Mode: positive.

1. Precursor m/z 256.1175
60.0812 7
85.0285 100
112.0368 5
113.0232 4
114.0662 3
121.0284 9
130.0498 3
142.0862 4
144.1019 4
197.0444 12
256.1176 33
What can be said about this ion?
Ion formula C12H18NO5+; adduct and structure open. Retention 0.5 min.
Peaks:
  60.0812 = C3H10N+
  85.0285 = C4H5O2+
  121.0284 = C7H5O2+
  197.0444 = C9H9O5+
  256.1176 = C12H18NO5+ precursor

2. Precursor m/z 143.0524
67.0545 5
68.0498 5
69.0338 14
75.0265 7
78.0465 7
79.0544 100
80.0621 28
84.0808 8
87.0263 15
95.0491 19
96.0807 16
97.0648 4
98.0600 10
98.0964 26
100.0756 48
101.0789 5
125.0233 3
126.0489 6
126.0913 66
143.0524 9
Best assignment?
Ion formula C7H11OS+; adduct and structure open. Possibly formed in the source. Retention 0.5 min.
Peaks:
  67.0545 = C5H7+
  69.0338 = C4H5O+
  75.0265 = C3H7S+
  79.0544 = C6H7+
  87.0263 = C4H7S+
  95.0491 = C6H7O+
  143.0524 = C7H11OS+ precursor

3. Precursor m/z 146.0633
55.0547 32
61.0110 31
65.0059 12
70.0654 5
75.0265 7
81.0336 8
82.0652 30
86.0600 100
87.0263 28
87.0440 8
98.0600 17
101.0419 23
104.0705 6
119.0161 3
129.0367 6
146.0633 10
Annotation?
Ion formula C6H12NOS+; adduct and structure open. Retention 0.4 min.
Peaks:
  55.0547 = C4H7+
  61.0110 = C2H5S+
  65.0059 = CH5OS+
  70.0654 = C4H8N+
  75.0265 = C3H7S+
  81.0336 = C5H5O+
  82.0652 = C5H8N+
  86.0600 = C4H8NO+
  87.0263 = C4H7S+
  98.0600 = C5H8NO+
  101.0419 = C5H9S+
  129.0367 = C6H9OS+
  146.0633 = C6H12NOS+ precursor

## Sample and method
Species: Homo sapiens
Acquired on: Q Exactive
Preparation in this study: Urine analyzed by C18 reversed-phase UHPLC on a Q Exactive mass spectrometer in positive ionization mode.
Method: C18 RP-UHPLC positive mode, Q Exactive
Material: urine
Clinical group: healthy
Project: SEED Grants - - Urine
